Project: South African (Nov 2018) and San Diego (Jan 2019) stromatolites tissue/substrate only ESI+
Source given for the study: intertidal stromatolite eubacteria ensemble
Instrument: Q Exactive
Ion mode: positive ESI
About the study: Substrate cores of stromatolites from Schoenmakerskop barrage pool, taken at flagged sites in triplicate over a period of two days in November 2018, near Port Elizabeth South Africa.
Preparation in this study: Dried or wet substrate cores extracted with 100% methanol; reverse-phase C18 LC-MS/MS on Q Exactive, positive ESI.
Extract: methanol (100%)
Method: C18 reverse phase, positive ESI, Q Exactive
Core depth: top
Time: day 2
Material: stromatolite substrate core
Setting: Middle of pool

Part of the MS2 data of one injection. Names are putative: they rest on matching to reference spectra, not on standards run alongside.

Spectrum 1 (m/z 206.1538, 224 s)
85.0649; 4 <C5H9O+> / 105.0699; 100 <C8H9+> / 122.0964; 81 <C8H12N+ (loss of C5H8O)> / 192.0350; 15 / 206.1538; 38 <C13H20NO+ (precursor)>
Annotation: Likely formula C13H19NO ([M+H]+, ion C13H20NO+).
Ranked candidates for C13H19NO [M+H]+: N-(2-phenylethyl)pentanamide, CCCCC(=O)NCCc1ccccc1: 0.19; 3-methyl-n-(2-phenylethyl)butanamide, CC(C)CC(=O)NCCc1ccccc1: 0.19; 2-Methylbutyric acid 2-phenylethylamide, CCC(C)C(=O)NCCc1ccccc1: 0.03; other: 0.59

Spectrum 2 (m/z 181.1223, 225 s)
81.0699; 2 <C6H9+> / 93.0698; 3 <C7H9+ (loss of C4H8O2)> / 95.0855; 5 <C7H11+ (loss of C4H6O2)> / 107.0855; 9 <C8H11+ (loss of C3H6O2)> / 111.9683; 3 / 121.1011; 6 <C9H13+ (loss of C2H4O2)> / 123.0802; 2 <C8H11O+ (loss of C3H6O)> / 125.0597; 2 <C7H9O2+ (loss of C4H8)> / 135.1167; 20 <C10H15+ (loss of CH2O2)> / 139.0753; 4 <C8H11O2+ (loss of C3H6)> / 140.0683; 3 / 145.1013; 4 <C11H13+ (loss of 2 H2O)> / 163.1117; 17 <C11H15O+ (loss of H2O)> / 181.1222; 100 <C11H17O2+ (precursor)>
Annotation: [M+H]+, C11H16O2, CC1(C)CCCC2(C)OC(=O)C=C12, Dihydroactinidiolide [level 2]

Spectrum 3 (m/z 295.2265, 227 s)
81.0700; 29 <C6H9+> / 83.0857; 19 <C6H11+> / 93.0700; 22 <C7H9+> / 95.0855; 26 <C7H11+> / 107.0857; 17 <C8H11+> / 111.0804; 68 <C7H11O+> / 121.1010; 19 <C9H13+> / 133.1011; 31 <C10H13+> / 147.1167; 23 <C11H15+> / 149.1325; 18 <C11H17+> / 151.1116; 19 <C10H15O+> / 165.1274; 25 <C11H17O+> / 277.2162; 100 <C18H29O2+ (loss of H2O)> / 295.2265; 37 <C18H31O3+ (precursor)>
Annotation: Composition C18H31O3+; not identified further.

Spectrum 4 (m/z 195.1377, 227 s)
79.0544; 36 <C6H7+> / 81.0336; 30 <C5H5O+> / 81.0700; 100 <C6H9+> / 91.0542; 29 <C7H7+> / 93.0699; 69 <C7H9+> / 95.0855; 37 <C7H11+> / 107.0855; 36 <C8H11+ (loss of C4H8O2)> / 121.1011; 20 <C9H13+ (loss of C3H6O2)> / 131.0853; 18 <C10H11+ (loss of C2H8O2)> / 133.1012; 33 <C10H13+ (loss of C2H6O2)> / 135.1167; 36 <C10H15+ (loss of C2H4O2)> / 149.1324; 37 <C11H17+ (loss of CH2O2)> / 159.1168; 26 <C12H15+ (loss of 2 H2O)> / 195.1381; 31 <C12H19O2+ (precursor)>
Annotation: Composition C12H19O2+; not identified further.

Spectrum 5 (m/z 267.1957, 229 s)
79.0543; 47 <C6H7+> / 81.0700; 69 <C6H9+> / 93.0698; 65 <C7H9+> / 95.0854; 71 <C7H11+> / 97.0646; 40 <C6H9O+> / 107.0855; 43 <C8H11+> / 119.0853; 43 <C9H11+> / 133.1010; 100 <C10H13+> / 135.1167; 93 <C10H15+> / 137.0960; 47 <C9H13O+> / 147.1167; 44 <C11H15+> / 151.1117; 46 <C10H15O+> / 159.1166; 83 / 249.1849; 92 <C16H25O2+ (loss of H2O)>
Annotation: Composition C16H27O3+; not identified further.

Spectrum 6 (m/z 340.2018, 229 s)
94.0653; 14 <C6H8N+> / 121.0761; 7 <C7H9N2+> / 130.0651; 9 <C9H8N+> / 144.0805; 35 <C10H10N+> / 148.0986; 3 / 149.0708; 6 <C8H9N2O+> / 177.1385; 78 <C11H17N2+> / 205.1338; 27 <C12H17N2O+> / 293.1513; 5 / 322.1530; 5 / 322.1912; 100 <C20H24N3O+ (loss of H2O)> / 340.2020; 66 <C20H26N3O2+ (precursor)>
Annotation: Likely formula C20H25N3O2 ([M+H]+, ion C20H26N3O2+). Likely class: Indoles and derivatives.

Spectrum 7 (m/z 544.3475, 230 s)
144.1015; 7 <C7H14NO2+> / 162.1128; 4 / 236.1491; 100 <C10H22NO5+> / 494.3153; 7 / 512.3224; 34 <C27H46NO8+ (loss of CH4O)> / 526.3365; 9 <C28H48NO8+ (loss of H2O)> / 544.3480; 42 <C28H50NO9+ (precursor)>
Annotation: C28H50NO9+ fits the precursor and fragments; [M+H]+ of C28H49NO9. Structure not assigned.

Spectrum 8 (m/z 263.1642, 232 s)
79.0544; 27 <C6H7+> / 81.0700; 53 <C6H9+> / 91.0541; 34 <C7H7+> / 93.0699; 28 <C7H9+> / 105.0698; 28 <C8H9+> / 107.0853; 22 <C8H11+> / 109.0650; 21 <C7H9O+> / 119.0853; 34 <C9H11+> / 135.0804; 30 <C9H11O+> / 147.0803; 20 <C10H11O+> / 149.0961; 21 <C10H13O+> / 185.1324; 22 <C14H17+ (loss of C2H6O3)> / 245.1536; 35 <C16H21O2+ (loss of H2O)> / 263.1637; 100 <C16H23O3+ (precursor)>
Annotation: Composition C16H23O3+; not identified further.

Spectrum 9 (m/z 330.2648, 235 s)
79.0544; 22 <C6H7+> / 81.0700; 47 <C6H9+> / 93.0698; 38 <C7H9+> / 95.0855; 29 <C7H11+> / 99.0805; 23 <C6H11O+> / 107.0855; 37 <C8H11+> / 109.1011; 15 <C8H13+> / 119.0856; 10 <C9H11+> / 121.1012; 37 <C9H13+> / 133.1014; 13 <C10H13+> / 135.1167; 41 <C10H15+> / 149.1326; 27 <C11H17+> / 259.2059; 10 <C18H27O+ (loss of H9NO3)> / 277.2164; 100 <C18H29O2+ (loss of 2 H2O + NH3)>
Annotation: Likely formula C18H32O4 ([M+NH4]+, ion C18H36NO4+).

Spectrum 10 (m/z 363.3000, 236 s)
164.1435; 4 <C11H18N+> / 178.1589; 21 <C12H20N+> / 264.1950; 12 <C16H26NO2+ (loss of C6H13N)> / 302.2477; 21 <C20H32NO+ (loss of C2H7NO)> / 320.2585; 100 <C20H34NO2+ (loss of C2H5N)> / 346.2740; 17 <C22H36NO2+ (loss of NH3)> / 363.3000; 35 <C22H39N2O2+ (precursor)>
Annotation: Tentative composition C22H39N2O2+.

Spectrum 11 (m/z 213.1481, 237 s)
79.0544; 27 <C6H7+> / 81.0700; 100 <C6H9+> / 93.0699; 72 <C7H9+> / 95.0854; 49 <C7H11+> / 97.0650; 23 <C6H9O+> / 107.0855; 32 <C8H11+> / 117.0699; 21 <C9H9+ (loss of C3H12O3)> / 131.0853; 26 <C10H11+ (loss of C2H10O3)> / 133.1011; 36 <C10H13+ (loss of C2H8O3)> / 135.1167; 59 <C10H15+ (loss of C2H6O3)> / 149.1323; 71 <C11H17+ (loss of CH2O2 + H2O)> / 159.1167; 75 <C12H15+ (loss of 3 H2O)> / 177.1269; 28 <C12H17O+ (loss of 2 H2O)> / 195.1376; 19 <C12H19O2+ (loss of H2O)>
Annotation: Composition C12H21O3+; not identified further.
Ranked candidates for C12H22O4 [M+H-H2O]+: Dodecanedioic acid, O=C(O)CCCCCCCCCCC(=O)O: 0.13; other: 0.87

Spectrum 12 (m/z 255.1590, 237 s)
95.0854; 4 <C7H11+> / 109.1012; 17 <C8H13+> / 111.0803; 3 / 125.0961; 4 <C8H13O+> / 135.0803; 4 <C9H11O+> / 137.0960; 6 <C9H13O+> / 139.0753; 11 <C8H11O2+> / 149.1324; 13 <C11H17+> / 151.1481; 12 <C11H19+> / 167.1430; 8 <C11H19O+ (loss of C3H4O3)> / 191.1429; 4 <C13H19O+ (loss of CH2O2 + H2O)> / 193.1583; 3 / 195.1378; 100 <C12H19O2+ (loss of C2H4O2)> / 255.1588; 11 <C14H23O4+ (precursor)>
Annotation: Composition C14H23O4+; not identified further.

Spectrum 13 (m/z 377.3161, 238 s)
290.2122; 4 / 304.2274; 3 / 306.2429; 10 <C19H32NO2+ (loss of C4H9N)> / 308.2583; 8 <C19H34NO2+ (loss of C4H7N)> / 360.2897; 100 <C23H38NO2+ (loss of NH3)> / 377.3162; 24 <C23H41N2O2+ (precursor)>
Annotation: Composition C23H41N2O2+; not identified further.

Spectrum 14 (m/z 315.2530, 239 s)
81.0700; 94 <C6H9+> / 95.0855; 100 <C7H11+> / 99.0804; 24 <C6H11O+> / 107.0855; 11 <C8H11+> / 109.1012; 59 <C8H13+> / 121.1011; 12 <C9H13+> / 123.1167; 26 <C9H15+> / 135.1167; 12 <C10H15+> / 137.1324; 13 <C10H17+> / 147.1167; 11 <C11H15+> / 173.1324; 13 <C13H17+> / 261.2213; 11 <C18H29O+ (loss of 3 H2O)> / 279.2318; 43 <C18H31O2+ (loss of 2 H2O)> / 297.2423; 12 <C18H33O3+ (loss of H2O)>
Annotation: Likely formula C18H34O4 ([M+H]+, ion C18H35O4+).
Ranked candidates for C18H34O4 [M+H]+: 18-hydroxy-(9,10)-epoxy-octadecanoate, O=C(O)CCCCCCCC1OC1CCCCCCCCO: 0.10; other: 0.90

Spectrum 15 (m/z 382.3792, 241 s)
294.2790; 100 <C19H36NO+ (loss of C4H12N2)> / 311.3058; 8 <C19H39N2O+ (loss of C4H9N)> / 365.3524; 29 <C23H45N2O+ (loss of NH3)> / 382.3790; 41 <C23H48N3O+ (precursor)>
Annotation: Likely formula C23H47N3O ([M+H]+, ion C23H48N3O+).

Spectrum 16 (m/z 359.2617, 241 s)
81.0702; 6 <C6H9+> / 93.0698; 9 <C7H9+> / 95.0855; 6 <C7H11+> / 107.0851; 5 <C8H11+> / 109.1012; 19 <C8H13+> / 119.0858; 4 <C9H11+> / 127.1116; 37 <C8H15O+> / 135.1170; 8 <C10H15+> / 169.1227; 4 <C10H17O2+> / 261.2207; 4 <C18H29O+ (loss of C2H10O2S)> / 279.2327; 8 <C18H31O2+ (loss of C2H8OS)> / 289.0963; 5 / 341.2085; 9 / 359.2616; 100 <C20H39O3S+ (precursor)>
Annotation: Precursor ion composition C20H39O3S+; no structure assigned.

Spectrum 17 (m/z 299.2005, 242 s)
91.0542; 22 <C7H7+> / 93.0698; 22 <C7H9+> / 95.0854; 24 <C7H11+> / 105.0698; 17 <C8H9+> / 117.0697; 21 <C9H9+> / 129.0697; 25 <C10H9+> / 131.0854; 17 <C10H11+> / 133.1011; 22 <C10H13+> / 143.0854; 19 <C11H11+> / 157.1009; 20 <C12H13+> / 169.1013; 18 <C13H13+> / 171.1165; 25 <C13H15+> / 239.1794; 25 <C18H23+ (loss of C2H4O2)> / 299.2005; 100 <C20H27O2+ (precursor)>
Annotation: Composition C20H27O2+; not identified further.

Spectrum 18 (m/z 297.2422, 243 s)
81.0700; 100 <C6H9+> / 93.0699; 11 <C7H9+> / 95.0855; 97 <C7H11+> / 99.0804; 21 <C6H11O+> / 107.0855; 12 <C8H11+> / 109.1012; 57 <C8H13+> / 121.1011; 14 <C9H13+> / 123.1167; 27 <C9H15+> / 135.1167; 11 <C10H15+> / 137.1324; 11 <C10H17+> / 147.1168; 11 <C11H15+> / 173.1325; 11 / 261.2212; 10 <C18H29O+ (loss of 2 H2O)> / 279.2319; 33 <C18H31O2+ (loss of H2O)>
Annotation: Composition C18H33O3+; not identified further.

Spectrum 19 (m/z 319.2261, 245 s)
81.0700; 70 <C6H9+> / 93.0699; 33 <C7H9+> / 95.0853; 40 <C7H11+> / 105.0699; 39 <C8H9+> / 117.0698; 40 <C9H9+> / 129.0697; 38 <C10H9+> / 131.0856; 67 <C10H11+> / 143.0856; 42 <C11H11+> / 145.1008; 62 <C11H13+> / 157.1012; 37 <C12H13+> / 169.1012; 34 <C13H13+> / 171.1163; 35 <C13H15+> / 283.2057; 59 <C20H27O+ (loss of 2 H2O)> / 301.2157; 100 <C20H29O2+ (loss of H2O)>
Annotation: Composition C20H31O3+; not identified further.

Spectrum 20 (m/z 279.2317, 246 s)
79.0543; 7 <C6H7+> / 81.0700; 90 <C6H9+> / 93.0697; 8 <C7H9+> / 95.0855; 100 <C7H11+> / 107.0855; 11 <C8H11+> / 109.1012; 64 <C8H13+> / 121.1011; 12 <C9H13+> / 123.1168; 37 <C9H15+> / 135.1167; 8 <C10H15+> / 137.1322; 13 <C10H17+> / 149.1327; 7 <C11H17+> / 173.1322; 7 / 261.2217; 11 <C18H29O+ (loss of H2O)> / 279.2317; 50 <C18H31O2+ (precursor)>
Annotation: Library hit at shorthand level: FA 18:3 | C18H30O2 | [M+H]+. May be an in-source fragment of 18.

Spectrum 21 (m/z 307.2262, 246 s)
81.0701; 8 <C6H9+> / 93.0697; 7 <C7H9+> / 95.0855; 12 <C7H11+> / 107.0857; 9 <C8H11+> / 109.0649; 10 <C7H9O+> / 119.0857; 7 <C9H11+> / 135.0800; 9 <C9H11O+> / 145.1015; 7 <C11H13+> / 159.1184; 6 / 165.1273; 9 <C11H17O+> / 261.2216; 16 <C18H29O+ (loss of CH2O2)> / 271.2071; 6 / 289.2159; 100 <C19H29O2+ (loss of H2O)> / 307.2256; 35 <C19H31O3+ (precursor)>
Annotation: Composition C19H31O3+; not identified further.

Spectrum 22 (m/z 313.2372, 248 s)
81.0700; 28 <C6H9+> / 93.0699; 24 <C7H9+> / 95.0855; 28 <C7H11+> / 107.0855; 38 <C8H11+> / 109.1012; 31 <C8H13+> / 121.1011; 29 <C9H13+> / 125.0960; 21 <C8H13O+> / 135.1167; 44 <C10H15+> / 147.1167; 16 <C11H15+> / 149.1324; 23 <C11H17+> / 187.1480; 17 / 259.2055; 32 <C18H27O+ (loss of 3 H2O)> / 277.2161; 100 <C18H29O2+ (loss of 2 H2O)> / 295.2265; 15 <C18H31O3+ (loss of H2O)>
Annotation: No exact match. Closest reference: FA 18:2;O3 ([M+H-H2O]+ 311.2217), shifted by +2.0157 (+H2). That gives C18H33O4+. Suggests two more hydrogens (a reduced form). The scaffold is a hypothesis.

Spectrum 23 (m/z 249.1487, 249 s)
79.0544; 7 <C6H7+> / 81.0700; 12 <C6H9+> / 107.0853; 12 <C8H11+> / 109.0646; 10 <C7H9O+> / 111.0441; 8 <C6H7O2+> / 119.0853; 4 / 125.0594; 4 / 137.0596; 100 <C8H9O2+> / 151.0753; 5 <C9H11O2+ (loss of C6H10O)> / 161.0959; 4 / 185.1320; 7 <C14H17+ (loss of CH2O2 + H2O)> / 203.1429; 4 / 213.1272; 5 <C15H17O+ (loss of 2 H2O)> / 249.1502; 5 <C15H21O3+ (precursor)>
Annotation: Composition C15H21O3+; not identified further.

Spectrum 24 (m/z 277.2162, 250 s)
79.0544; 15 <C6H7+> / 81.0700; 21 <C6H9+> / 93.0699; 30 <C7H9+> / 95.0856; 25 <C7H11+> / 107.0855; 31 <C8H11+> / 119.0855; 14 <C9H11+> / 121.1011; 29 <C9H13+> / 133.1010; 13 <C10H13+> / 135.1167; 37 <C10H15+> / 147.1168; 18 <C11H15+> / 149.1325; 25 <C11H17+> / 187.1481; 21 <C14H19+ (loss of C4H10O2)> / 259.2056; 22 <C18H27O+ (loss of H2O)> / 277.2160; 100 <C18H29O2+ (precursor)>
Annotation: Composition C18H29O2+; not identified further.

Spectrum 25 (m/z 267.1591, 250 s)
81.0701; 10 <C6H9+> / 107.0856; 13 <C8H11+> / 109.0648; 5 <C7H9O+> / 111.0442; 9 <C6H7O2+> / 125.0594; 5 <C7H9O2+> / 137.0597; 100 <C8H9O2+> / 175.1479; 6 <C13H19+ (loss of C2H4O4)> / 185.1325; 7 <C14H17+ (loss of CH6O4)> / 203.1433; 10 <C14H19O+ (loss of CH2O2 + H2O)> / 213.1275; 10 <C15H17O+ (loss of 3 H2O)> / 221.1539; 5 <C14H21O2+ (loss of CH2O2)> / 231.1383; 6 <C15H19O2+ (loss of 2 H2O)> / 249.1485; 33 <C15H21O3+ (loss of H2O)> / 267.1592; 25 <C15H23O4+ (precursor)>
Annotation: Composition C15H23O4+; not identified further.

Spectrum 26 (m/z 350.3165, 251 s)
81.0700; 15 <C6H9+> / 95.0855; 5 <C7H11+> / 109.1012; 5 <C8H13+> / 123.1167; 3 / 149.1324; 4 <C11H17+> / 163.1481; 7 <C12H19+> / 191.1793; 6 <C14H23+> / 217.1950; 3 / 332.3059; 99 <C21H38N3+ (loss of H2O)> / 350.3165; 100 <C21H40N3O+ (precursor)>
Annotation: Likely formula C21H39N3O ([M+H]+, ion C21H40N3O+).

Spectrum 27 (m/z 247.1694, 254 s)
91.0542; 37 <C7H7+> / 93.0699; 31 <C7H9+> / 95.0854; 41 <C7H11+> / 105.0699; 44 <C8H9+> / 119.0856; 49 <C9H11+> / 131.0856; 36 <C10H11+> / 133.1008; 30 <C10H13+> / 145.1010; 45 <C11H13+> / 169.1013; 45 <C13H13+ (loss of C3H10O2)> / 187.1114; 25 <C13H15O+ (loss of C3H8O)> / 187.1481; 73 <C14H19+ (loss of C2H4O2)> / 211.1481; 35 <C16H19+ (loss of 2 H2O)> / 229.1589; 41 <C16H21O+ (loss of H2O)> / 247.1692; 100 <C16H23O2+ (precursor)>
Annotation: Composition C16H23O2+; not identified further.

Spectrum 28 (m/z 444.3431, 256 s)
115.0866; 100 <C5H11N2O+> / 116.0706; 38 <C5H10NO2+> / 127.0867; 7 <C6H11N2O+> / 133.0970; 26 <C5H13N2O2+> / 172.1082; 13 <C7H14N3O2+> / 190.1176; 3 / 237.2223; 4 / 266.2469; 5 <C17H32NO+> / 426.3299; 4 / 444.3424; 34 <C23H46N3O5+ (precursor)>
Annotation: Likely formula C23H45N3O5 ([M+H]+, ion C23H46N3O5+). Likely class: Carboxylic acids and derivatives.
Ranked candidates for C23H45N3O5 [M+H]+: CCCCCCCCCCCCCC(O)CC(=O)NCC(=O)NC(CCCN)C(=O)O (in silico): 0.21; other: 0.79

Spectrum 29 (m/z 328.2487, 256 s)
79.0543; 14 <C6H7+> / 81.0699; 20 <C6H9+> / 93.0698; 24 <C7H9+> / 97.1012; 14 <C7H13+> / 105.0699; 14 <C8H9+> / 107.0854; 24 <C8H11+> / 119.0853; 13 <C9H11+> / 121.1012; 14 <C9H13+> / 125.0959; 19 <C8H13O+> / 149.0963; 22 <C10H13O+> / 257.1898; 18 <C18H25O+ (loss of H9NO3)> / 275.2004; 100 <C18H27O2+ (loss of 2 H2O + NH3)> / 293.2108; 57 <C18H29O3+ (loss of H2O + NH3)> / 311.2220; 14 <C18H31O4+ (loss of NH3)>
Annotation: Composition C18H34NO4+; not identified further.

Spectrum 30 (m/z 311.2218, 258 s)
81.0700; 22 <C6H9+> / 93.0699; 20 <C7H9+> / 95.0855; 15 <C7H11+> / 97.1012; 18 <C7H13+> / 107.0856; 32 <C8H11+> / 119.0856; 15 <C9H11+> / 121.1010; 22 <C9H13+> / 125.0961; 28 <C8H13O+> / 145.1014; 15 <C11H13+> / 149.0964; 34 <C10H13O+> / 219.1745; 15 <C15H23O+ (loss of C3H8O3)> / 257.1903; 22 <C18H25O+ (loss of 3 H2O)> / 275.2007; 100 <C18H27O2+ (loss of 2 H2O)> / 293.2108; 42 <C18H29O3+ (loss of H2O)>
Annotation: Composition C18H31O4+; not identified further.

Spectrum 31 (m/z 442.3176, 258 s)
81.0701; 4 <C6H9+> / 95.0856; 4 <C7H11+> / 152.0568; 41 <C5H6N5O+> / 164.0568; 100 <C6H6N5O+> / 424.3071; 84 <C25H38N5O+ (loss of H2O)>
Annotation: Likely formula C25H39N5O2 ([M+H]+, ion C25H40N5O2+).

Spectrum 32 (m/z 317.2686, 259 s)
81.0700; 45 <C6H9+> / 83.0856; 83 <C6H11+> / 95.0855; 44 <C7H11+> / 97.1012; 100 <C7H13+> / 109.1012; 34 <C8H13+> / 111.1168; 42 <C8H15+> / 121.1012; 25 <C9H13+> / 123.1166; 21 <C9H15+> / 133.1011; 28 <C10H13+> / 147.1166; 29 <C11H15+> / 149.1324; 21 <C11H17+> / 161.1325; 31 <C12H17+> / 245.2263; 65 <C18H29+ (loss of H8O4)> / 263.2367; 60 <C18H31O+ (loss of 3 H2O)>
Annotation: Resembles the [M+H]+ spectrum of 8-hydroxy-8-(3-octyloxiran-2-yl)octanoic acid (CCCCCCCCC1OC1C(O)CCCCCCC(=O)O, m/z 315.2530); the precursor differs by +H2. Ion C18H37O4+, neutral C18H36O4. The scaffold is a hypothesis.

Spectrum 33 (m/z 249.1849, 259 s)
79.0544; 22 <C6H7+> / 81.0700; 21 <C6H9+> / 93.0699; 41 <C7H9+> / 95.0855; 38 <C7H11+> / 107.0855; 30 <C8H11+> / 119.0854; 23 <C9H11+> / 121.1011; 31 <C9H13+> / 133.1010; 29 <C10H13+> / 135.1167; 25 <C10H15+> / 147.1167; 28 <C11H15+> / 189.1636; 60 <C14H21+ (loss of C2H4O2)> / 213.1637; 28 <C16H21+ (loss of 2 H2O)> / 231.1743; 30 <C16H23O+ (loss of H2O)> / 249.1848; 100 <C16H25O2+ (precursor)>
Annotation: Composition C16H25O2+; not identified further.
